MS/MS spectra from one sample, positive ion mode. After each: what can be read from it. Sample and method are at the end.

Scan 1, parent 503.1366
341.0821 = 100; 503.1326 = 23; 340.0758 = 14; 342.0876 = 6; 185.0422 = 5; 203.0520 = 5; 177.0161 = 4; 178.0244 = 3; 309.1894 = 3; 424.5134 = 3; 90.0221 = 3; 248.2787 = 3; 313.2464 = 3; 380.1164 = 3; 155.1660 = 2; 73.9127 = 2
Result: Likely formula C19H28O14 ([M+Na]+, ion C19H28NaO14+). Retention time: 1.6 min.
Chance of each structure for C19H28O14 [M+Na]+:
11% COc1cc(O)cc(OC2OC(CO)C(O)C(O)C2O)c1OC1OC(CO)C(O)C(O)C1O (in silico)
4% COc1c(OC2OC(CO)C(O)C(O)C2O)ccc(OC2OC(CO)C(O)C(O)C2O)c1O (in silico)
4% COc1cc(OC2OC(CO)C(O)C(O)C2O)cc(O)c1OC1OC(CO)C(O)C(O)C1O (in silico)
81% not listed
Peak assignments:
m/z 177.0161 C7H6NaO4+
m/z 185.0422 C6H10NaO5+
m/z 203.0520 C6H12NaO6+
m/z 340.0758 C13H17NaO9+•
m/z 341.0821 C13H18NaO9+
m/z 503.1326 precursor

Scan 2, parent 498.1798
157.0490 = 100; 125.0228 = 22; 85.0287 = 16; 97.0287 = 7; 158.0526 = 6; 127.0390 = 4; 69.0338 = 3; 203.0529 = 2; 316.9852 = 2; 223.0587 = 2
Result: Likely formula C19H28O14 ([M+NH4]+, ion C19H32NO14+). Retention time: 1.6 min.
Chance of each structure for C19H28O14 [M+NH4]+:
9% COc1cc(OC2OC(COC3OC(CO)C(O)C(O)C3O)C(O)C(O)C2O)cc(O)c1O (in silico)
4% COc1c(O)cc(OC2OC(COC3OC(CO)C(O)C(O)C3O)C(O)C(O)C2O)cc1O (in silico)
87% not listed
Peak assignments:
m/z 85.0287 C4H5O2+
m/z 97.0287 C5H5O2+
m/z 125.0228 C6H5O3+
m/z 157.0490 C7H9O4+

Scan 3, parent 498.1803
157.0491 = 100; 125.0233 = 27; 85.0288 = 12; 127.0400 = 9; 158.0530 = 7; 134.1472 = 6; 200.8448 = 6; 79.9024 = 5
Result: Likely formula C19H28O14 ([M+NH4]+, ion C19H32NO14+). Retention time: 2.1 min.
Chance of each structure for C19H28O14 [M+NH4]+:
9% COc1cc(OC2OC(COC3OC(CO)C(O)C(O)C3O)C(O)C(O)C2O)cc(O)c1O (in silico)
4% COc1c(O)cc(OC2OC(COC3OC(CO)C(O)C(O)C3O)C(O)C(O)C2O)cc1O (in silico)
87% not listed
Peak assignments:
m/z 85.0288 C4H5O2+
m/z 125.0233 C6H5O3+
m/z 157.0491 C7H9O4+

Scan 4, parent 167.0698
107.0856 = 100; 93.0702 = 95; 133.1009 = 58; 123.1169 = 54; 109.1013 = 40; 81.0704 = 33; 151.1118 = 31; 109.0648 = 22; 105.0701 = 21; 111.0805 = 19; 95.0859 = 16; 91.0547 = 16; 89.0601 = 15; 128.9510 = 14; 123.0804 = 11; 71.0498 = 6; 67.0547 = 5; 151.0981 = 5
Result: Ion formula C9H11O3+; adduct and structure open. Retention time: 2.1 min.
Peak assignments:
m/z 67.0547 C5H7+
m/z 71.0498 C4H7O+
m/z 81.0704 C6H9+
m/z 91.0547 C7H7+
m/z 93.0702 C7H9+
m/z 95.0859 C7H11+
m/z 105.0701 C8H9+
m/z 109.0648 C7H9O+
m/z 111.0805 C7H11O+
m/z 123.0804 C8H11O+

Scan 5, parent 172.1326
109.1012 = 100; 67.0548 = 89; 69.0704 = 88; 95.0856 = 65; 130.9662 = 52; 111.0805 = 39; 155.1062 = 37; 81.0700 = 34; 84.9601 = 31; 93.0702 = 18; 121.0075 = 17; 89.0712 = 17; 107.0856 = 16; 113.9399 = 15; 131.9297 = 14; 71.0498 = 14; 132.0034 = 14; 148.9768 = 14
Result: Ion formula C9H18NO2+; adduct and structure open. Retention time: 6.4 min.
Peak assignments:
m/z 67.0548 C5H7+
m/z 69.0704 C5H9+
m/z 71.0498 C4H7O+
m/z 81.0700 C6H9+
m/z 93.0702 C7H9+
m/z 95.0856 C7H11+
m/z 107.0856 C8H11+
m/z 109.1012 C8H13+
m/z 111.0805 C7H11O+
m/z 155.1062 C9H15O2+

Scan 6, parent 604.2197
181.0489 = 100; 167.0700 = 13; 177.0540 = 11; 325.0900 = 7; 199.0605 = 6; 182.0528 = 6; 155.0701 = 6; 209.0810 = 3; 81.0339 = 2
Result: Likely formula C26H34O15 ([M+NH4]+, ion C26H38NO15+). Retention time: 7.1 min.
Chance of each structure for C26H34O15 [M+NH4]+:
45% COc1cc(C(=O)OCC2OC(OC(CO)C(O)c3cc(OC)c(O)c(OC)c3)C(O)C(O)C2O)cc(OC)c1O
10% COc1cc(C(=O)OCC2OC(Oc3c(OC)cc(C(O)C(O)CO)cc3OC)C(O)C(O)C2O)cc(OC)c1O (in silico)
45% not listed
Peak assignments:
m/z 155.0701 C8H11O3+
m/z 167.0700 C9H11O3+
m/z 177.0540 C10H9O3+
m/z 181.0489 C9H9O4+
m/z 199.0605 C9H11O5+
m/z 325.0900 C15H17O8+

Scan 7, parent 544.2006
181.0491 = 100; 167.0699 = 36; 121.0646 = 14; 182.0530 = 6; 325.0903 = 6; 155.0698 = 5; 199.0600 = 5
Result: Likely formula C24H30O13 ([M+NH4]+, ion C24H34NO13+). Likely class: Tannins. Retention time: 7.5 min.
Chance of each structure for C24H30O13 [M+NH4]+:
18% COc1cc(C(=O)OCC2OC(Oc3c(OC)cc(CO)cc3OC)C(O)C(O)C2O)cc(OC)c1O (in silico)
3% COc1cc(COC2OC(COC(=O)c3cc(OC)c(O)c(OC)c3)C(O)C(O)C2O)cc(OC)c1O (in silico)
79% not listed
Peak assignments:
m/z 121.0646 C8H9O+
m/z 155.0698 C8H11O3+
m/z 167.0699 C9H11O3+
m/z 181.0491 C9H9O4+
m/z 199.0600 C9H11O5+
m/z 325.0903 C15H17O8+

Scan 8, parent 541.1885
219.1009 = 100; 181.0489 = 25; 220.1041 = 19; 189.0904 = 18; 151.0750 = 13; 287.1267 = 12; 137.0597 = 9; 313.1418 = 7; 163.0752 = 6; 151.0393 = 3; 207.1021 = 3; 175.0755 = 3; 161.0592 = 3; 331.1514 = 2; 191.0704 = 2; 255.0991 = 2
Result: Likely formula C23H34O13 ([M+Na]+, ion C23H34NaO13+). Another ion of the same compound would help confirm this. Retention time: 7.5 min.
Peak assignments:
m/z 137.0597 C8H9O2+
m/z 151.0750 C9H11O2+
m/z 163.0752 C10H11O2+
m/z 181.0489 C9H9O4+
m/z 189.0904 C12H13O2+
m/z 219.1009 C13H15O3+
m/z 313.1418 C17H22NaO4+

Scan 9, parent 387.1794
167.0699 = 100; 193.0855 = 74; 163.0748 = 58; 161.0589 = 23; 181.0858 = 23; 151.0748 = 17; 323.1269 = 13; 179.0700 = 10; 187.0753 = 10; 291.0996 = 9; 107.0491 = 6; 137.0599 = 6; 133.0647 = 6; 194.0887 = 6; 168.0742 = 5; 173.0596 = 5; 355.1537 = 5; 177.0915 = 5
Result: Ion formula C22H27O6+; adduct and structure open. Retention time: 7.6 min.
Chance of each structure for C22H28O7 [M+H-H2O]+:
12% COCC=Cc1ccc(OC(CO)Cc2cc(OC)c(O)c(OC)c2)c(OC)c1 (in silico)
8% COCC=Cc1ccc(OC(COC)C(O)c2ccc(O)c(OC)c2)c(OC)c1
80% not listed
Peak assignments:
m/z 107.0491 C7H7O+
m/z 133.0647 C9H9O+
m/z 137.0599 C8H9O2+
m/z 151.0748 C9H11O2+
m/z 161.0589 C10H9O2+
m/z 163.0748 C10H11O2+
m/z 167.0699 C9H11O3+
m/z 173.0596 C11H9O2+
m/z 177.0915 C11H13O2+
m/z 179.0700 C10H11O3+
m/z 181.0858 C10H13O3+
m/z 187.0753 C12H11O2+
m/z 193.0855 C11H13O3+
m/z 323.1269 C20H19O4+
m/z 355.1537 C21H23O5+

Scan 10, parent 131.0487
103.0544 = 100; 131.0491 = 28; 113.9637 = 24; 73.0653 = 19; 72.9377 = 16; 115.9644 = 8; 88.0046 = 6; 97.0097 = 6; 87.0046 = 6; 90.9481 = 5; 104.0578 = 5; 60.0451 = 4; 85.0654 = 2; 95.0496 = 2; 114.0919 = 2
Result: Ion formula C9H7O+; adduct and structure open. Retention time: 7.7 min.
Peak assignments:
m/z 103.0544 C8H7+
m/z 131.0491 precursor

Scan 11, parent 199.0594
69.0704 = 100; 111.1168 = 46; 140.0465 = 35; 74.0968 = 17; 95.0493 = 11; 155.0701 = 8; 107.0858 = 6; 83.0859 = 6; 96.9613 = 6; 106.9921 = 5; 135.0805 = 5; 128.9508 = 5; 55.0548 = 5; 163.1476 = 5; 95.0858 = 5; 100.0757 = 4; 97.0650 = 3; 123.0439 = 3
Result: Likely formula C9H10O5 ([M+H]+, ion C9H11O5+). Retention time: 7.7 min.
Chance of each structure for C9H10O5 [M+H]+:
13% Syringic acid, COc1cc(C(=O)O)cc(OC)c1O
7% 3-Hydroxy-4,5-dimethoxybenzoic acid, COc1cc(C(=O)O)cc(O)c1OC
80% not listed
Peak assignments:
m/z 55.0548 C4H7+
m/z 69.0704 C5H9+
m/z 83.0859 C6H11+
m/z 95.0493 C6H7O+
m/z 140.0465 C7H8O3+•
m/z 155.0701 C8H11O3+

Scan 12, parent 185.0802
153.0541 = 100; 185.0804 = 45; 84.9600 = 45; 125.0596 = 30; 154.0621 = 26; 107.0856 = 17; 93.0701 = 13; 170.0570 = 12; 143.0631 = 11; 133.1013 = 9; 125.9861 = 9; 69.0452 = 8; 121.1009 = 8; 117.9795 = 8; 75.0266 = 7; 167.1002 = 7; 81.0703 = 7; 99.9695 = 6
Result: Likely formula C9H12O4 ([M+H]+, ion C9H13O4+). Retention time: 7.7 min.
Peak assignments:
m/z 81.0703 C6H9+
m/z 93.0701 C7H9+
m/z 107.0856 C8H11+
m/z 125.0596 C7H9O2+
m/z 153.0541 C8H9O3+
m/z 154.0621 C8H10O3+•
m/z 170.0570 C8H10O4+•
m/z 185.0804 precursor

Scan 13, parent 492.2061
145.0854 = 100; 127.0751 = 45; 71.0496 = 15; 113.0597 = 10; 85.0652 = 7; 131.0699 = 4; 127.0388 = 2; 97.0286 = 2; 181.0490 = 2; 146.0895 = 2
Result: Likely formula C21H30O12 ([M+NH4]+, ion C21H34NO12+). Retention time: 7.8 min.
Peak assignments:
m/z 71.0496 C4H7O+
m/z 85.0652 C5H9O+
m/z 113.0597 C6H9O2+
m/z 127.0751 C7H11O2+
m/z 145.0854 C7H13O3+

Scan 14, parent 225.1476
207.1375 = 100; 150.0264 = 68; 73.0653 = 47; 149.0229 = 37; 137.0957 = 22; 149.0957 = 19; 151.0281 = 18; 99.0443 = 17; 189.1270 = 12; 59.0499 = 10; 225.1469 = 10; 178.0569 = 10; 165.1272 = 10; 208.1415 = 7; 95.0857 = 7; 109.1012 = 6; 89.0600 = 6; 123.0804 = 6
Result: Likely formula C13H20O3 ([M+H]+, ion C13H21O3+). Retention time: 7.9 min.
Peak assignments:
m/z 59.0499 C3H7O+
m/z 73.0653 C4H9O+
m/z 95.0857 C7H11+
m/z 99.0443 C5H7O2+
m/z 109.1012 C8H13+
m/z 123.0804 C8H11O+
m/z 137.0957 C9H13O+
m/z 149.0957 C10H13O+
m/z 165.1272 C11H17O+
m/z 189.1270 C13H17O+
m/z 207.1375 C13H19O2+
m/z 225.1469 precursor

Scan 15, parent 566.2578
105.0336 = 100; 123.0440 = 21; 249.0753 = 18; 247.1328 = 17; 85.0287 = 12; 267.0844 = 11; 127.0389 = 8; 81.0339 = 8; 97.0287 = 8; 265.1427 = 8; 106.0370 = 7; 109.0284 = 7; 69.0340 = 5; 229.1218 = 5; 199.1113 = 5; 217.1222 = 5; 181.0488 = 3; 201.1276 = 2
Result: Likely formula C28H36O11 ([M+NH4]+, ion C28H40NO11+). Retention time: 7.9 min.
Peak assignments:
m/z 69.0340 C4H5O+
m/z 81.0339 C5H5O+
m/z 85.0287 C4H5O2+
m/z 97.0287 C5H5O2+
m/z 105.0336 C7H5O+
m/z 109.0284 C6H5O2+
m/z 123.0440 C7H7O2+
m/z 127.0389 C6H7O3+
m/z 199.1113 C14H15O+
m/z 217.1222 C14H17O2+
m/z 229.1218 C15H17O2+
m/z 247.1328 C15H19O3+
m/z 249.0753 C13H13O5+
m/z 265.1427 C15H21O4+

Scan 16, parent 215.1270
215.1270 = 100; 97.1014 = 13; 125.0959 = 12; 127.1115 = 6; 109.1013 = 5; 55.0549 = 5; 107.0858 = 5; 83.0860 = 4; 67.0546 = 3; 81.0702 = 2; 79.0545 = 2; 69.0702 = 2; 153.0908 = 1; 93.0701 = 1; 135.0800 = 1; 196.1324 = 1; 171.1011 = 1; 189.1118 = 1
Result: Ion formula C11H19O4+; adduct and structure open. Retention time: 7.9 min.
Peak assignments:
m/z 55.0549 C4H7+
m/z 67.0546 C5H7+
m/z 69.0702 C5H9+
m/z 79.0545 C6H7+
m/z 81.0702 C6H9+
m/z 83.0860 C6H11+
m/z 93.0701 C7H9+
m/z 97.1014 C7H13+
m/z 107.0858 C8H11+
m/z 109.1013 C8H13+
m/z 125.0959 C8H13O+
m/z 127.1115 C8H15O+
m/z 135.0800 C9H11O+
m/z 153.0908 C9H13O2+
m/z 171.1011 C9H15O3+
m/z 189.1118 C9H17O4+
m/z 215.1270 precursor

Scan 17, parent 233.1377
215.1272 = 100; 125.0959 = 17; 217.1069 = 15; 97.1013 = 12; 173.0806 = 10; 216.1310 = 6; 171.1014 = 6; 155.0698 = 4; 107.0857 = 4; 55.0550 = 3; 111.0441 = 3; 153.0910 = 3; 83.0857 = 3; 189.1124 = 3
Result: Level 3: related to the [M+H]+ ion of Azelaic acid, O=C(O)CCCCCCCC(=O)O, with +C2H4O (+44.0262 Da). So [M+H]+ of C11H20O5. The link is tentative. Retention time: 8.0 min.
Peak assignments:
m/z 55.0550 C4H7+
m/z 83.0857 C6H11+
m/z 97.1013 C7H13+
m/z 107.0857 C8H11+
m/z 125.0959 C8H13O+
m/z 153.0910 C9H13O2+
m/z 171.1014 C9H15O3+
m/z 215.1272 C11H19O4+

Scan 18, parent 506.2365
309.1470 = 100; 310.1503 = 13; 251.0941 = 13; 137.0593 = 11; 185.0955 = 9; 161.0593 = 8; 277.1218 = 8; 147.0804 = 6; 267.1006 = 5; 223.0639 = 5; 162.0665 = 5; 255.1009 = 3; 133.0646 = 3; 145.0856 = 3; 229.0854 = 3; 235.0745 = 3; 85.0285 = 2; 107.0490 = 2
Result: Likely formula C26H32O9 ([M+NH4]+, ion C26H36NO9+). Retention time: 8.1 min.
Peak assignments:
m/z 137.0593 C8H9O2+
m/z 147.0804 C10H11O+
m/z 161.0593 C10H9O2+
m/z 185.0955 C13H13O+
m/z 251.0941 C16H13NO2+•
m/z 267.1006 C17H15O3+
m/z 277.1218 C19H17O2+
m/z 309.1470 C20H21O3+

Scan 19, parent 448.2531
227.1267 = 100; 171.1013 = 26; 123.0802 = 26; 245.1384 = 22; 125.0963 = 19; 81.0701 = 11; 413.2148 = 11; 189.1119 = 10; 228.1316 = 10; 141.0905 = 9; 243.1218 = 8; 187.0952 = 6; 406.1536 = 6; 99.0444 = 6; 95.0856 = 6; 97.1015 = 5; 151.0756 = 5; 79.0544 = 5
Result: Likely formula C21H34O9 ([M+NH4]+, ion C21H38NO9+). Retention time: 8.4 min.
Peak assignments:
m/z 79.0544 C6H7+
m/z 81.0701 C6H9+
m/z 95.0856 C7H11+
m/z 97.1015 C7H13+
m/z 99.0444 C5H7O2+
m/z 123.0802 C8H11O+
m/z 125.0963 C8H13O+
m/z 141.0905 C8H13O2+
m/z 151.0756 C9H11O2+
m/z 171.1013 C9H15O3+
m/z 189.1119 C9H17O4+
m/z 227.1267 C12H19O4+
m/z 243.1218 C12H19O5+
m/z 245.1384 C12H21O5+
m/z 413.2148 C21H33O8+

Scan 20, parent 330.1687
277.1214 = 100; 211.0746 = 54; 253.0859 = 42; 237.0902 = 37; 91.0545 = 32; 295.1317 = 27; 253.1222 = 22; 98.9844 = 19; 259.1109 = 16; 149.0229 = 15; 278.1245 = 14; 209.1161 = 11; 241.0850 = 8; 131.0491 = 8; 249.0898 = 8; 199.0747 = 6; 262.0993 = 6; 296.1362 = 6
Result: Likely formula C19H20O4 ([M+NH4]+, ion C19H24NO4+). Retention time: 8.4 min.
Peak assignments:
m/z 91.0545 C7H7+
m/z 131.0491 C9H7O+
m/z 149.0229 C8H5O3+
m/z 199.0747 C13H11O2+
m/z 209.1161 C12H17O3+
m/z 211.0746 C14H11O2+
m/z 237.0902 C16H13O2+
m/z 241.0850 C15H13O3+
m/z 249.0898 C17H13O2+
m/z 253.0859 C16H13O3+
m/z 253.1222 C17H17O2+
m/z 259.1109 C19H15O+
m/z 277.1214 C19H17O2+
m/z 295.1317 C19H19O3+

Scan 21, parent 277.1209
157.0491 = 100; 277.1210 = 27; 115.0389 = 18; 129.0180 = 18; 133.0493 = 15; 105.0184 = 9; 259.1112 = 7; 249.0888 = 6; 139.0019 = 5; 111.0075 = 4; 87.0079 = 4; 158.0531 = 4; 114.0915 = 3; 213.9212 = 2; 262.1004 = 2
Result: Formula only (level 4): ion C11H21N2O4S+; adduct uncertain. Retention time: 8.4 min.
Peak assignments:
m/z 87.0079 C3H3O3+
m/z 105.0184 C3H5O4+
m/z 111.0075 C5H3O3+
m/z 115.0389 C5H7O3+
m/z 129.0180 C5H5O4+
m/z 133.0493 C5H9O4+
m/z 157.0491 C7H9O4+
m/z 249.0888 C9H17N2O4S+
m/z 259.1112 C11H19N2O3S+
m/z 277.1210 precursor

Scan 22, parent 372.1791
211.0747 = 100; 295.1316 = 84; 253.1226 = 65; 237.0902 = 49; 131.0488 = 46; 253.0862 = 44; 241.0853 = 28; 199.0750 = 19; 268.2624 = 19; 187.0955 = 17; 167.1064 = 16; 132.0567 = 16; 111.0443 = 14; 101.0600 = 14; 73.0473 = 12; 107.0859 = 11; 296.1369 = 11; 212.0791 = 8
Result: Likely formula C21H22O5 ([M+NH4]+, ion C21H26NO5+). Retention time: 8.8 min.
Peak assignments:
m/z 101.0600 C5H9O2+
m/z 107.0859 C8H11+
m/z 111.0443 C6H7O2+
m/z 131.0488 C9H7O+
m/z 132.0567 C9H8O+•
m/z 167.1064 C10H15O2+
m/z 187.0955 C9H15O4+
m/z 199.0750 C13H11O2+
m/z 211.0747 C14H11O2+
m/z 237.0902 C16H13O2+
m/z 241.0853 C15H13O3+
m/z 253.0862 C16H13O3+
m/z 253.1226 C17H17O2+
m/z 295.1316 C19H19O3+

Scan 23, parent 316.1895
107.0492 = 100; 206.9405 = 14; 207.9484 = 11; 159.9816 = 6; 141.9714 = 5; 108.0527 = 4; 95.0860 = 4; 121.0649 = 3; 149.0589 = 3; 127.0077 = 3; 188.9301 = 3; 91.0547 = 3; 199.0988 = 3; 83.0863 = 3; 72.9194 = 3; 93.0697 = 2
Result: Ion formula C19H26NO3+; adduct and structure open. Retention time: 8.9 min.
Peak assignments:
m/z 107.0492 C7H7O+

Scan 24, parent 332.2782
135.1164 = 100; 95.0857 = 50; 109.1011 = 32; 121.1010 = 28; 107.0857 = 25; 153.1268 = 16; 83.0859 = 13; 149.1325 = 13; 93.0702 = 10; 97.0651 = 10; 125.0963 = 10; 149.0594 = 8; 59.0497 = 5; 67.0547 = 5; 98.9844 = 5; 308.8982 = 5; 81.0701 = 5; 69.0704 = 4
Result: Likely formula C18H34O4 ([M+NH4]+, ion C18H38NO4+). Retention time: 9.0 min.
Chance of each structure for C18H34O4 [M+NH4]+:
29% CC(C)CC(C)(C#CC(C)(CC(C)C)OCCO)OCCO
71% not listed
Peak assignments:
m/z 59.0497 C3H7O+
m/z 67.0547 C5H7+
m/z 69.0704 C5H9+
m/z 81.0701 C6H9+
m/z 83.0859 C6H11+
m/z 93.0702 C7H9+
m/z 95.0857 C7H11+
m/z 97.0651 C6H9O+
m/z 107.0857 C8H11+
m/z 109.1011 C8H13+
m/z 121.1010 C9H13+
m/z 125.0963 C8H13O+
m/z 135.1164 C10H15+
m/z 149.1325 C11H17+
m/z 153.1268 C10H17O+

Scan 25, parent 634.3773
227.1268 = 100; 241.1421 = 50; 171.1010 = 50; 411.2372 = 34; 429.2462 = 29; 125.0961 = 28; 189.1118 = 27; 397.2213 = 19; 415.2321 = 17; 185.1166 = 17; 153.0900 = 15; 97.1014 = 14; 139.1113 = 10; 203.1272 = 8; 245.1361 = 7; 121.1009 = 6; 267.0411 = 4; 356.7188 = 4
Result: Likely formula C31H52O12 ([M+NH4]+, ion C31H56NO12+). Retention time: 9.2 min.
Peak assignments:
m/z 97.1014 C7H13+
m/z 121.1009 C9H13+
m/z 125.0961 C8H13O+
m/z 139.1113 C9H15O+
m/z 153.0900 C9H13O2+
m/z 171.1010 C9H15O3+
m/z 185.1166 C10H17O3+
m/z 189.1118 C9H17O4+
m/z 203.1272 C10H19O4+
m/z 227.1268 C12H19O4+
m/z 241.1421 C13H21O4+
m/z 397.2213 C21H33O7+
m/z 411.2372 C22H35O7+
m/z 415.2321 C21H35O8+
m/z 429.2462 C22H37O8+

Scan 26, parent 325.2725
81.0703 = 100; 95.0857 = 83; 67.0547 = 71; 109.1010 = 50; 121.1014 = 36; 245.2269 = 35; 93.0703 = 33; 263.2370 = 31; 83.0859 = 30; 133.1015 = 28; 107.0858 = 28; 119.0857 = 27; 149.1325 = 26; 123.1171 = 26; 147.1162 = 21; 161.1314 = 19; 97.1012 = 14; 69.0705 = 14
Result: Ion formula C20H37O3+; adduct and structure open. Retention time: 10.0 min.
Peak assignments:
m/z 67.0547 C5H7+
m/z 69.0705 C5H9+
m/z 81.0703 C6H9+
m/z 83.0859 C6H11+
m/z 93.0703 C7H9+
m/z 95.0857 C7H11+
m/z 97.1012 C7H13+
m/z 107.0858 C8H11+
m/z 109.1010 C8H13+
m/z 119.0857 C9H11+
m/z 121.1014 C9H13+
m/z 123.1171 C9H15+
m/z 133.1015 C10H13+
m/z 147.1162 C11H15+
m/z 149.1325 C11H17+
m/z 161.1314 C12H17+
m/z 245.2269 C18H29+
m/z 263.2370 C18H31O+

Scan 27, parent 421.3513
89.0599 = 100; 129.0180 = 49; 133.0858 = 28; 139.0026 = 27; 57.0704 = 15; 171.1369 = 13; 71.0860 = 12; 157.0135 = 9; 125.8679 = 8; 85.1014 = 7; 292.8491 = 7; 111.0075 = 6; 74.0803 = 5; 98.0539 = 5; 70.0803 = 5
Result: Ion formula C23H49O6+; adduct and structure open. Another ion of the same compound would help confirm this. Retention time: 10.4 min.
Peak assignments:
m/z 57.0704 C4H9+
m/z 71.0860 C5H11+
m/z 85.1014 C6H13+
m/z 171.1369 C10H19O2+

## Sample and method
Listed for the study as a whole: Bacteria, Fungi
Instrument: Q Exactive Plus
Setting: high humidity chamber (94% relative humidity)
Material: building material coupon swab
Project: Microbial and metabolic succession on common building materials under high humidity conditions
